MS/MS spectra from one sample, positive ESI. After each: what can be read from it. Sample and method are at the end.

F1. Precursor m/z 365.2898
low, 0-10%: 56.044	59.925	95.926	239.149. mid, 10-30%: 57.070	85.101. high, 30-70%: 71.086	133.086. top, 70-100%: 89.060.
Ion C19H41O6+, likely [M+H]+ of C19H40O6; structure open. Class: Organooxygen compounds. Retention 5.9 min.
Assigned peaks: 57.070 C4H9+; 71.086 C5H11+; 85.101 C6H13+; 89.060 C4H9O2+; 133.086 C6H13O3+; 239.149 C10H23O6+ loss of C9H18
Possible structures for C19H40O6 [M+H]+ (probability): 3,6,9,12,15-Pentaoxatetracosan-1-ol, CCCCCCCCCOCCOCCOCCOCCOCCO: 0.30; CC(C)CCCCCCOCCOCCOCCOCCOCCO: 0.12; CCCCCC(C)CCOCCOCCOCCOCCOCCO: 0.04; CCC(C)CCCCCOCCOCCOCCOCCOCCO: 0.04; none of these: 0.50

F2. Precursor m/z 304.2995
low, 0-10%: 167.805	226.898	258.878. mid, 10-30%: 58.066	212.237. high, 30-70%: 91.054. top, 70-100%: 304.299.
[M]+ of C21H38N: Benzododecinium, CCCCCCCCCCCC[N+](C)(C)Cc1ccccc1, or an isomer much like it. Retention 6.2 min.
Assigned peaks: 58.066 C3H8N+; 91.054 C7H7+; 212.237 C14H30N+ loss of C7H8; 304.299 C21H38N+ precursor
Possible structures for C21H38N [M]+ (probability): Benzododecinium, CCCCCCCCCCCC[N+](C)(C)Cc1ccccc1: 0.96; none of these: 0.04

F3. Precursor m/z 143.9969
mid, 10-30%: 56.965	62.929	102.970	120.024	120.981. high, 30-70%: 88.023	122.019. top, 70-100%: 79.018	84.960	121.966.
No annotation. Retention 5.5 min.

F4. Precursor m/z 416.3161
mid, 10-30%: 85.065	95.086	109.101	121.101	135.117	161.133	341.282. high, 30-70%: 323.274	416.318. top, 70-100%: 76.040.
The ion is C26H42NO3+. Class: Steroids and steroid derivatives. Retention 4.8 min.
Assigned peaks: 76.040 C2H6NO2+; 85.065 C5H9O+; 95.086 C7H11+; 109.101 C8H13+; 121.101 C9H13+; 135.117 C10H15+; 161.133 C12H17+; 323.274 C24H35+ loss of C2H7NO3; 416.318 C26H42NO3+ precursor

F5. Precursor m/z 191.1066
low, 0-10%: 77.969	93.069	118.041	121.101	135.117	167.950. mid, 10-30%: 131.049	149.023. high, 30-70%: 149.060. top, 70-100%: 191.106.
The ion is C12H15O2+. Retention 5.2 min.
Assigned peaks: 93.069 C7H9+ loss of C5H6O2; 121.101 C9H13+ loss of C3H2O2; 131.049 C9H7O+ loss of C3H8O; 135.117 C10H15+ loss of C2O2; 149.060 C9H9O2+ loss of C3H6; 191.106 C12H15O2+ precursor
Possible structures for C12H14O2 [M+H]+ (probability): Propyl cinnamate, CCCOC(=O)C=Cc1ccccc1: 0.45; Isopropyl cinnamate, CC(C)OC(=O)C=Cc1ccccc1: 0.20; none of these: 0.35

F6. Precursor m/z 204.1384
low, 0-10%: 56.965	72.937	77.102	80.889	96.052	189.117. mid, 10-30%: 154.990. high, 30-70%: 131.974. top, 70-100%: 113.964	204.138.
No confident match or formula. Retention 6.2 min.

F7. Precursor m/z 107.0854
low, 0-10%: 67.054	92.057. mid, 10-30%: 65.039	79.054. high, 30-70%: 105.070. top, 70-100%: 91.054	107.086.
The ion is C8H11+. Retention 5.5 min.
Assigned peaks: 65.039 C5H5+ loss of C3H6; 67.054 C5H7+ loss of C3H4; 79.054 C6H7+ loss of C2H4; 91.054 C7H7+ loss of CH4; 107.086 C8H11+ precursor

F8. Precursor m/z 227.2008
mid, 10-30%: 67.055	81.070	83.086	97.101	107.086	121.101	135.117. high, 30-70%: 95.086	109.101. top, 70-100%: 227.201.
Ion C14H27O2+, likely [M+H]+ of C14H26O2; structure open. Retention 5.8 min.
Assigned peaks: 67.055 C5H7+ loss of C9H20O2; 81.070 C6H9+ loss of C8H18O2; 83.086 C6H11+ loss of C8H16O2; 95.086 C7H11+ loss of C7H16O2; 97.101 C7H13+ loss of C7H14O2; 107.086 C8H11+ loss of C6H16O2; 109.101 C8H13+ loss of C6H14O2; 121.101 C9H13+ loss of C5H14O2; 227.201 C14H27O2+ precursor
Possible structures for C14H26O2 [M+H]+ (probability): oxacyclopentadecan-8-one, O=C1CCCCCCCOCCCCCC1: 0.06; 14-hydroxytetradec-9-en-2-one, CC(=O)CCCCCCC=CCCCCO: 0.05; tetradeca-5,9-diene-1,14-diol, OCCCCC=CCCC=CCCCCO: 0.04; none of these: 0.85

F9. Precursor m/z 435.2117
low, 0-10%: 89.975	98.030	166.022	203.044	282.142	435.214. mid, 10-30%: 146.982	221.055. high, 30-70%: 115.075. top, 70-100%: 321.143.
Ion C18H37NaO8P+, likely [M+Na]+ of C18H37O8P; structure open. Retention 6.2 min.
Assigned peaks: 115.075 C6H11O2+; 146.982 C2H5NaO4P+; 203.044 C6H13NaO4P+; 221.055 C6H15NaO5P+; 321.143 C12H27NaO6P+ loss of C6H10O2; 435.214 C18H37NaO8P+ precursor
Possible structures for C18H37O8P [M+Na]+ (probability): bis(2-butoxyethyl) 2-(4-oxobutoxy)ethyl phosphate, CCCCOCCOP(=O)(OCCOCCCC)OCCOCCCC=O: 0.11; CCCCOCCOP(=O)(OCCOCCCC)OCCOC(=O)CCC (in silico): 0.08; CCCCOCCOP(=O)(OCCOCCCC)OCCOC(=O)C(C)C (in silico): 0.03; none of these: 0.78

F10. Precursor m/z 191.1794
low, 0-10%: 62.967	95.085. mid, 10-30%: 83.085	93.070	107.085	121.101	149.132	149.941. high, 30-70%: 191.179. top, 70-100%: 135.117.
The ion is C14H23+. Retention 5.3 min.
Assigned peaks: 83.085 C6H11+ loss of C8H12; 93.070 C7H9+ loss of C7H14; 95.085 C7H11+ loss of C7H12; 107.085 C8H11+ loss of C6H12; 121.101 C9H13+ loss of C5H10; 135.117 C10H15+ loss of C4H8; 149.132 C11H17+ loss of C3H6; 191.179 C14H23+ precursor

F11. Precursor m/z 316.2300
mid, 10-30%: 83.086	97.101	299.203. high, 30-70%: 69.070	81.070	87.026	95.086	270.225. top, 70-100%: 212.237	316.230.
Ion C17H34NO2S+, likely [M+H]+ of C17H33NO2S; structure open. Class: Carboxylic acids and derivatives. Retention 6.4 min.
Assigned peaks: 69.070 C5H9+; 81.070 C6H9+; 83.086 C6H11+; 87.026 C4H7S+; 95.086 C7H11+; 97.101 C7H13+; 212.237 C14H30N+ loss of C3H4O2S; 270.225 C16H32NS+ loss of CH2O2; 299.203 C17H31O2S+ loss of NH3; 316.230 C17H34NO2S+ precursor
Possible structures for C17H33NO2S [M+H]+ (probability): 2-tridecyl-1,3-thiazolidine-4-carboxylic acid, CCCCCCCCCCCCCC1NC(C(=O)O)CS1: 0.42; none of these: 0.58

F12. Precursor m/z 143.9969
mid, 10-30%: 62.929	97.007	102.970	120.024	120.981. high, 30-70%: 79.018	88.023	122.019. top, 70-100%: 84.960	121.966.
No confident match or formula. Retention 5.0 min.

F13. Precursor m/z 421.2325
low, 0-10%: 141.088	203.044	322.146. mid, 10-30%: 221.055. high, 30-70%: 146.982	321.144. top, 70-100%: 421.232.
Ion C18H39NaO7P+, likely [M+Na]+ of C18H39O7P; structure open. Class: Organic phosphoric acids and derivatives. Retention 6.5 min.
Assigned peaks: 141.088 C6H14NaO2+; 146.982 C2H5NaO4P+; 203.044 C6H13NaO4P+; 221.055 C6H15NaO5P+; 321.144 C12H27NaO6P+ loss of C6H12O; 421.232 C18H39NaO7P+ precursor
Possible structures for C18H39O7P [M+Na]+ (probability): Tri(butoxyethyl)phosphate, CCCCOCCOP(=O)(OCCOCCCC)OCCOCCCC: 0.17; none of these: 0.83

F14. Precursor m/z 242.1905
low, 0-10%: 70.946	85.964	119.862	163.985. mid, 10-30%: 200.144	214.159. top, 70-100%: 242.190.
The ion is C17H24N+. Retention 5.8 min.
Assigned peaks: 200.144 C14H18N+ loss of C3H6; 214.159 C15H20N+ loss of C2H4; 242.190 C17H24N+ precursor
Possible structures for C17H23N [M+H]+ (probability): CC(C)C=Cc1cc2c3c(c1)CCCN3CCC2: 0.09; C=CCC1NC2(CCCCC2)Cc2ccccc21: 0.05; CC=CC(=CCCC)c1cnc(C=CC)c(C)c1: 0.04; none of these: 0.82

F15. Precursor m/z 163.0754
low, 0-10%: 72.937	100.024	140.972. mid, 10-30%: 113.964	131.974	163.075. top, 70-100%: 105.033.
The ion is C10H11O2+. Retention 6.5 min.
Assigned peaks: 105.033 C7H5O+ loss of C3H6O; 163.075 C10H11O2+ precursor
Possible structures (probability): Benzoylacetone, CC(=O)CC(=O)c1ccccc1 as [M+H]+: 0.30; Allyl benzoate, C=CCOC(=O)c1ccccc1 as [M+H]+: 0.06; 2-hydroxypropyl benzoate, CC(O)COC(=O)c1ccccc1 as [M+H-H2O]+: 0.05; 3-hydroxypropyl benzoate, O=C(OCCCO)c1ccccc1 as [M+H-H2O]+: 0.03; none of these: 0.56

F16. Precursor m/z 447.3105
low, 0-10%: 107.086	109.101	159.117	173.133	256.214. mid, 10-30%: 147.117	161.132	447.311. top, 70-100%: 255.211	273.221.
The ion is C27H43O5+. Retention 6.6 min.
Assigned peaks: 107.086 C8H11+; 109.101 C8H13+; 147.117 C11H15+; 159.117 C12H15+; 161.132 C12H17+; 173.133 C13H17+; 255.211 C19H27+ loss of C8H16O5; 273.221 C19H29O+ loss of C8H14O4; 447.311 C27H43O5+ precursor

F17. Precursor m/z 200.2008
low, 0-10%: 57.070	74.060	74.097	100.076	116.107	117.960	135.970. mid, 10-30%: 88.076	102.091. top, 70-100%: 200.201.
Ion C12H26NO+, likely [M+H]+ of C12H25NO; structure open. Retention 6.0 min.
Assigned peaks: 57.070 C4H9+ loss of C8H17NO; 74.060 C3H8NO+ loss of C9H18; 74.097 C4H12N+ loss of C8H14O; 88.076 C4H10NO+ loss of C8H16; 100.076 C5H10NO+ loss of C7H16; 102.091 C5H12NO+ loss of C7H14; 116.107 C6H14NO+ loss of C6H12; 200.201 C12H26NO+ precursor
Possible structures for C12H25NO [M+H]+ (probability): N,N-diethyloctanamide, CCCCCCCC(=O)N(CC)CC: 0.09; Dodecanamide, CCCCCCCCCCCC(N)=O: 0.07; none of these: 0.84

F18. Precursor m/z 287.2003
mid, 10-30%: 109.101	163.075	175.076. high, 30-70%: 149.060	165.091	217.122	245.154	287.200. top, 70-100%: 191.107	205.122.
The ion is C19H27O2+. Retention 5.2 min.
Assigned peaks: 109.101 C8H13+ loss of C11H14O2; 149.060 C9H9O2+ loss of C10H18; 163.075 C10H11O2+ loss of C9H16; 165.091 C10H13O2+ loss of C9H14; 175.076 C11H11O2+ loss of C8H16; 191.107 C12H15O2+ loss of C7H12; 205.122 C13H17O2+ loss of C6H10; 217.122 C14H17O2+ loss of C5H10; 245.154 C16H21O2+ loss of C3H6; 287.200 C19H27O2+ precursor

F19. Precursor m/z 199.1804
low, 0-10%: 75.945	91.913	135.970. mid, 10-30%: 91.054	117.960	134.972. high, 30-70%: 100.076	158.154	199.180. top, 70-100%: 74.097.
The ion is C11H23N2O+. Class: Organic carbonic acids and derivatives. Retention 4.8 min.
Assigned peaks: 74.097 C4H12N+ loss of C7H11NO; 91.054 C7H7+ loss of C4H16N2O; 100.076 C5H10NO+ loss of C6H13N; 158.154 C9H20NO+ loss of C2H3N; 199.180 C11H23N2O+ precursor

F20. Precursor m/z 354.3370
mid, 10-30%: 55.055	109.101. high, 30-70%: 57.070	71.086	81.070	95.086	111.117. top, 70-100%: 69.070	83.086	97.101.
The ion is C22H44NO2+. Retention 6.6 min.
Assigned peaks: 55.055 C4H7+; 57.070 C4H9+; 69.070 C5H9+; 71.086 C5H11+; 81.070 C6H9+; 83.086 C6H11+; 95.086 C7H11+; 97.101 C7H13+; 109.101 C8H13+; 111.117 C8H15+

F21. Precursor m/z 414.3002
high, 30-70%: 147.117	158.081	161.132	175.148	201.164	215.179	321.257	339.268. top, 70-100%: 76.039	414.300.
The ion is C26H40NO3+. Class: Steroids and steroid derivatives. Retention 5.0 min.
Assigned peaks: 76.039 C2H6NO2+; 147.117 C11H15+; 158.081 C7H12NO3+; 161.132 C12H17+; 175.148 C13H19+; 201.164 C15H21+; 215.179 C16H23+ loss of C10H17NO3; 321.257 C24H33+ loss of C2H7NO3; 339.268 C24H35O+ loss of C2H5NO2; 414.300 C26H40NO3+ precursor

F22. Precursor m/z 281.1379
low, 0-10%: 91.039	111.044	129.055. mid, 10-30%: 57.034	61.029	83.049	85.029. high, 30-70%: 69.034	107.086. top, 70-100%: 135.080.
The ion is C15H21O5+. Retention 5.6 min.
Assigned peaks: 57.034 C3H5O+; 61.029 C2H5O2+; 69.034 C4H5O+; 83.049 C5H7O+ loss of C10H14O4; 85.029 C4H5O2+ loss of C11H16O3; 91.039 C3H7O3+ loss of C12H14O2; 107.086 C8H11+ loss of C7H10O5; 111.044 C6H7O2+ loss of C9H14O3; 129.055 C6H9O3+ loss of C9H12O2; 135.080 C9H11O+ loss of C6H10O4
Possible structures for C15H22O6 [M+H-H2O]+ (probability): Cc1ccc(C2OC(CO)C(O)C(C(O)CO)O2)cc1C: 0.27; Cc1ccc(C2OCC(O)C(C(O)C(O)CO)O2)cc1C: 0.09; Cc1ccc(C2OCC(O)C(C(O)C(O)CO)O2)c(C)c1: 0.07; none of these: 0.57

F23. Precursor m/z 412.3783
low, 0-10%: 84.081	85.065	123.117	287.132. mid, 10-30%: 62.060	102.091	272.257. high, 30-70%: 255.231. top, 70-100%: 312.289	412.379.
Ion C25H50NO3+, likely [M+H]+ of C25H49NO3; structure open. Retention 6.4 min.
Assigned peaks: 62.060 C2H8NO+; 84.081 C5H10N+; 85.065 C5H9O+; 102.091 C5H12NO+; 123.117 C9H15+; 255.231 C16H31O2+ loss of C9H19NO; 312.289 C19H38NO2+ loss of C6H12O; 412.379 C25H50NO3+ precursor
Possible structures for C25H49NO3 [M+H]+ (probability): CCCCCCCCCCCCCC(=O)OCCN1C(C)(C)CC(O)CC1(C)C (in silico): 0.18; none of these: 0.82

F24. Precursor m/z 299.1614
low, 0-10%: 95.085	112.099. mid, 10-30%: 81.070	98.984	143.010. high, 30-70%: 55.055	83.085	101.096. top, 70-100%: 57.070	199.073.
Neutral formula C12H27O6P ([M+H]+); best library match Bis(2-butoxyethyl) hydrogen phosphate, SMILES C(COP(=O)(O)OCCOCCCC)OCCCC. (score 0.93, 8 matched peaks). Retention 6.5 min.
Assigned peaks: 55.055 C4H7+; 57.070 C4H9+ from *CCCC; 83.085 C6H11+; 98.984 H4O4P+; 101.096 C6H13O+ from *CCOCCCC; 143.010 C2H8O5P+ loss of C10H20O; 199.073 C6H16O5P+ from *OP(=O)(O)OCCOCCCC

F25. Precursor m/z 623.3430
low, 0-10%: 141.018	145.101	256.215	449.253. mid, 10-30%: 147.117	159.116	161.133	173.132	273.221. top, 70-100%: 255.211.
Ion C33H51O11+, likely [M+H]+ of C33H50O11; structure open. Retention 5.4 min.
Assigned peaks: 141.018 C6H5O4+; 145.101 C11H13+; 147.117 C11H15+; 159.116 C12H15+; 161.133 C12H17+; 173.132 C13H17+; 255.211 C19H27+; 273.221 C19H29O+; 449.253 C25H37O7+ loss of C8H14O4
Possible structures for C33H50O11 [M+H]+ (probability): CC1C2C(CC3C4CCC5CC(OC6OC(C(=O)O)C(O)C(O)C6O)CCC5(C)C4CCC32C)OC12CCC(C(=O)O)CO2 (in silico): 0.14; none of these: 0.86

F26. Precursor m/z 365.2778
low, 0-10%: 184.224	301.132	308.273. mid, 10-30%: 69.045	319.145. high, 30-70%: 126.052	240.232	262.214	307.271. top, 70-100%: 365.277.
[M+Na]+ of C19H38N2O3: Lauramidopropyl betaine, CCCCCCCCCCCC(=O)NCCC[N+](C)(C)CC(=O)[O-], or an isomer much like it. Retention 4.9 min.
Assigned peaks: 69.045 C3H5N2+; 126.052 C4H9NNaO2+; 240.232 C15H30NO+ loss of C4H8NNaO2; 262.214 C15H29NNaO+ loss of C4H9NO2; 307.271 C17H36N2NaO+ loss of C2H2O2; 365.277 C19H38N2NaO3+ precursor
Possible structures for C19H38N2O3 [M+Na]+ (probability): Lauramidopropyl betaine, CCCCCCCCCCCC(=O)NCCC[N+](C)(C)CC(=O)[O-]: 0.93; none of these: 0.07

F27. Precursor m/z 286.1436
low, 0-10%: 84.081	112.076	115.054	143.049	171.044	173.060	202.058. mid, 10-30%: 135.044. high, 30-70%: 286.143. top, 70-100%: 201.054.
Putatively Piperine (C17H19NO3, [M+H]+): O=C(C=CC=Cc1ccc2c(c1)OCO2)N1CCCCC1. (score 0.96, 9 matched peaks). Retention 5.3 min.
Assigned peaks: 84.081 C5H10N+ tetrahydropyridinium (piperidine type); 112.076 C6H10NO+ from *C(=O)N1CCCCC1; 115.054 C9H7+ loss of C8H13NO3; 135.044 C8H7O2+ loss of C9H13NO; 143.049 C10H7O+ loss of C7H13NO2; 171.044 C11H7O2+ loss of C6H13NO; 173.060 C11H9O2+ from *C=CC=Cc1ccc2c(c1)OCO2; 201.054 C12H9O3+ from *C(=O)C=CC=Cc1ccc2c(c1)OCO2; 286.143 C17H20NO3+ precursor

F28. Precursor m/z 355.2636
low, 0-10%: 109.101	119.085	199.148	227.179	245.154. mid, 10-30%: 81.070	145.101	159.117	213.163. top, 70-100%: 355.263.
The ion is C24H35O2+. Retention 4.9 min.
Assigned peaks: 81.070 C6H9+; 109.101 C8H13+; 119.085 C9H11+; 145.101 C11H13+; 159.117 C12H15+ loss of C12H20O2; 199.148 C15H19+ loss of C9H16O2; 213.163 C16H21+ loss of C8H14O2; 227.179 C17H23+ loss of C7H12O2; 245.154 C16H21O2+ loss of C8H14; 355.263 C24H35O2+ precursor

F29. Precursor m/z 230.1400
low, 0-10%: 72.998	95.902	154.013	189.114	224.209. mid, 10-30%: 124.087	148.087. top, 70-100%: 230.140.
The ion is C12H16N5+. Retention 6.0 min.
Assigned peaks: 124.087 C6H10N3+ loss of C6H6N2; 148.087 C8H10N3+ loss of C4H6N2; 189.114 C10H13N4+ loss of C2H3N; 230.140 C12H16N5+ precursor

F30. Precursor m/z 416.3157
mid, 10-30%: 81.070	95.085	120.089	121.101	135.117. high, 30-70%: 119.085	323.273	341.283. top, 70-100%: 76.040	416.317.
[M+H-H2O]+, C26H43NO4, C1CC(C(C)CCC(=O)NCC(=O)O)C2(C)CCC3C(CCC4CC(O)CCC43C)C12, Glycolithocholic acid [level 2]. Retention 5.9 min.
Assigned peaks: 76.040 C2H6NO2+; 81.070 C6H9+; 95.085 C7H11+; 119.085 C9H11+; 121.101 C9H13+; 135.117 C10H15+; 323.273 C24H35+ loss of C2H7NO3; 341.283 C24H37O+ loss of C2H5NO2; 416.317 C26H42NO3+ precursor

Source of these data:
Sample origin: Homo sapiens
Mass spectrometer: Q Exactive
Sample: extract: methanol-water (4:1); method: C18 positive mode Q Exactive; time: Visit2; sampling clock time: 11:15; material: blood plasma; clinical group: sleep deprivation
Study: ONR Primary - Human-Plasma
